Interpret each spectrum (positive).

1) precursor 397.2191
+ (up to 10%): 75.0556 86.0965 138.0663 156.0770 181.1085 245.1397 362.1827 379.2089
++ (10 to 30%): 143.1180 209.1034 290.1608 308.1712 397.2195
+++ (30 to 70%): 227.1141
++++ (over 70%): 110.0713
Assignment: Ion C17H29N6O5+, likely [M+H]+ of C17H28N6O5; structure open. Class: Polypeptides. Confidence 1.00. Retention 0.7 min.
Candidates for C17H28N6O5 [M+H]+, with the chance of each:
  CC(C)CC(NC(=O)CN)C(=O)NC(Cc1cnc[nH]1)C(=O)NC(C)C(=O)O (in silico), p=12%
  CCC(C)C(NC(=O)CN)C(=O)NC(Cc1cnc[nH]1)C(=O)NC(C)C(=O)O (in silico), p=10%
  none of these, p=78%
Peak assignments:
  m/z 86.0965 C5H12N+
  m/z 110.0713 C5H8N3+
  m/z 138.0663 C6H8N3O+
  m/z 143.1180 C7H15N2O+
  m/z 156.0770 C6H10N3O2+
  m/z 181.1085 C8H13N4O+
  m/z 209.1034 C9H13N4O2+
  m/z 227.1141 C9H15N4O3+
  m/z 290.1608 C14H20N5O2+
  m/z 308.1712 C14H22N5O3+ (C3H7NO2 lost)
  m/z 362.1827 C17H24N5O4+ (H2O + NH3 lost)
  m/z 397.2195 C17H29N6O5+ precursor

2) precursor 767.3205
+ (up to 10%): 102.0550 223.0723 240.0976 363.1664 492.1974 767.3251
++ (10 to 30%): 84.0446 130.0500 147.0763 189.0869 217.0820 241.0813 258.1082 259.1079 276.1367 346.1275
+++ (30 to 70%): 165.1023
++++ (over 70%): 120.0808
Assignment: Ion C32H47N8O14+, likely [M+H]+ of C32H46N8O14; structure open. Class: Polypeptides. Confidence 0.98. Retention 0.7 min.
Candidates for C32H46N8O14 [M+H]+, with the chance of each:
  NC(=O)CCC(NC(=O)C(CCC(=O)O)NC(=O)C(CCC(=O)O)NC(=O)C(CO)NC(=O)C(CCC(N)=O)NC(=O)C(N)Cc1ccccc1)C(=O)O, p=49%
  none of these, p=51%
Peak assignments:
  m/z 84.0446 C4H6NO+
  m/z 102.0550 C4H8NO2+
  m/z 120.0808 C8H10N+
  m/z 130.0500 C5H8NO3+
  m/z 147.0763 C5H11N2O3+
  m/z 165.1023 C9H13N2O+
  m/z 189.0869 C7H13N2O4+
  m/z 217.0820 C8H13N2O5+
  m/z 240.0976 C10H14N3O4+
  m/z 241.0813 C10H13N2O5+
  m/z 258.1082 C10H16N3O5+
  m/z 259.1079 C14H15N2O3+
  m/z 492.1974 C23H30N3O9+
  m/z 767.3251 C32H47N8O14+ precursor

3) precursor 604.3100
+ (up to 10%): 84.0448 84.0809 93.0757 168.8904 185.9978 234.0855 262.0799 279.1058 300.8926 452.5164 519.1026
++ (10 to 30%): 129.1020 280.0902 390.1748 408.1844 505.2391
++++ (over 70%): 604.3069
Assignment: Ion C26H43N7NaO8+, likely [M+Na]+ of C26H43N7O8; structure open. Class: Polypeptides. Confidence 0.97. Retention 0.7 min.
Candidates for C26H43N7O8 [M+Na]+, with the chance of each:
  CC(C)C(NC(=O)C1CCCN1C(=O)C(CCCCN)NC(=O)C(CCC(N)=O)NC(=O)C1CCC(=O)N1)C(=O)O (in silico), p=14%
  none of these, p=86%
Peak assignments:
  m/z 84.0448 C4H6NO+
  m/z 84.0809 C5H10N+
  m/z 129.1020 C6H13N2O+
  m/z 234.0855 C9H13N3NaO3+
  m/z 262.0799 C10H13N3NaO4+
  m/z 604.3069 C26H43N7NaO8+ precursor

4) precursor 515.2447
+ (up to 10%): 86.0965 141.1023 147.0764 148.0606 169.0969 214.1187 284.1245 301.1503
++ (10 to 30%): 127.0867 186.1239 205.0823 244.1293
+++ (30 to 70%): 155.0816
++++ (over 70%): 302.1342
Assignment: Ion C21H35N6O9+, likely [M+H]+ of C21H34N6O9; structure open. Class: Carboxylic acids and derivatives. Confidence 0.97. Retention 0.7 min.
Candidates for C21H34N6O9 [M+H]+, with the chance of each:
  CC(C)C(NC(=O)C(N)CC(N)=O)C(=O)N1CCCC1C(=O)NCC(=O)NC(CCC(=O)O)C(=O)O (in silico), p=21%
  none of these, p=79%
Peak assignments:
  m/z 127.0867 C6H11N2O+
  m/z 141.1023 C7H13N2O+
  m/z 155.0816 C7H11N2O2+
  m/z 169.0969 C8H13N2O2+
  m/z 186.1239 C8H16N3O2+
  m/z 205.0823 C7H13N2O5+
  m/z 244.1293 C10H18N3O4+
  m/z 302.1342 C12H20N3O6+

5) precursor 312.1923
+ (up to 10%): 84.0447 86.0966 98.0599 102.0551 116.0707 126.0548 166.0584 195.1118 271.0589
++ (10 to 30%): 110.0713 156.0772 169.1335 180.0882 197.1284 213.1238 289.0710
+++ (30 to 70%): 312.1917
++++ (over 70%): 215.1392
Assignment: Ion formula C15H26N3O4+; adduct and structure open. Class: Polypeptides. May be an in-source fragment. Confidence 1.00. Retention 0.6 min.
Peak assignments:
  m/z 84.0447 C4H6NO+
  m/z 86.0966 C5H12N+
  m/z 98.0599 C5H8NO+
  m/z 102.0551 C4H8NO2+
  m/z 110.0713 C5H8N3+
  m/z 116.0707 C5H10NO2+
  m/z 126.0548 C6H8NO2+
  m/z 156.0772 C6H10N3O2+
  m/z 169.1335 C9H17N2O+
  m/z 197.1284 C10H17N2O2+
  m/z 213.1238 C10H17N2O3+ (C5H9NO lost)
  m/z 215.1392 C10H19N2O3+ (C5H7NO lost)
  m/z 312.1917 C15H26N3O4+ precursor

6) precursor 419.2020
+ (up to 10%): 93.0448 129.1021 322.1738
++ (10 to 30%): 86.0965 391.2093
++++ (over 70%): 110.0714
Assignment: Ion C17H28N6NaO5+, likely [M+Na]+ of C17H28N6O5; structure open. Class: Polypeptides. Another ion of the same compound would help confirm this. Confidence 0.93. Retention 0.7 min.
Peak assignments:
  m/z 86.0965 C5H12N+
  m/z 110.0714 C5H8N3+
  m/z 322.1738 C14H25N3NaO4+ (C3H3N3O lost)

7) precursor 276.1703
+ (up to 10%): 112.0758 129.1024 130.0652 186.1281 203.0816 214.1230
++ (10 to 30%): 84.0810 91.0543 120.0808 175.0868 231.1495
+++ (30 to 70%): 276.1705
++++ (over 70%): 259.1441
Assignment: Ion formula C15H22N3O2+; adduct and structure open. Class: Carboxylic acids and derivatives. Confidence 1.00. Retention 0.7 min.
Candidates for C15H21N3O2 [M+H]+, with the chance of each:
  3-(4-aminobutyl)-6-benzylpiperazine-2,5-dione, NCCCCC1NC(=O)C(Cc2ccccc2)NC1=O, p=41%
  none of these, p=59%
Peak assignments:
  m/z 84.0810 C5H10N+
  m/z 91.0543 C7H7+
  m/z 112.0758 C6H10NO+
  m/z 120.0808 C8H10N+
  m/z 129.1024 C6H13N2O+
  m/z 130.0652 C9H8N+
  m/z 175.0868 C10H11N2O+
  m/z 186.1281 C13H16N+ (C2H6N2O2 lost)
  m/z 203.0816 C11H11N2O2+ (C4H11N lost)
  m/z 231.1495 C14H19N2O+ (CH3NO lost)
  m/z 259.1441 C15H19N2O2+ (NH3 lost)
  m/z 276.1705 C15H22N3O2+ precursor

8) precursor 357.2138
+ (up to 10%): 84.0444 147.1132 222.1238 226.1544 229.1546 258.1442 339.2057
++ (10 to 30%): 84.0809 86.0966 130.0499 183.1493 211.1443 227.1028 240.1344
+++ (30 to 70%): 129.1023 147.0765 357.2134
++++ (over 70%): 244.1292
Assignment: Ion C16H29N4O5+, likely [M+H]+ of C16H28N4O5; structure open. Confidence 0.98. Retention 0.6 min.
Peak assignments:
  m/z 84.0444 C4H6NO+
  m/z 84.0809 C5H10N+
  m/z 86.0966 C5H12N+
  m/z 129.1023 C6H13N2O+
  m/z 130.0499 C5H8NO3+
  m/z 147.0765 C5H11N2O3+
  m/z 183.1493 C10H19N2O+
  m/z 211.1443 C11H19N2O2+
  m/z 222.1238 C11H16N3O2+
  m/z 227.1028 C10H15N2O4+
  m/z 240.1344 C11H18N3O3+
  m/z 244.1292 C10H18N3O4+
  m/z 258.1442 C11H20N3O4+ (C5H9NO lost)
  m/z 357.2134 C16H29N4O5+ precursor

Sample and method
Organism: Bacillus subtilis
Acquired on: Q Exactive
Sample: medium: LB
Title: Bacilus subtilis fungus interaction II
Keywords: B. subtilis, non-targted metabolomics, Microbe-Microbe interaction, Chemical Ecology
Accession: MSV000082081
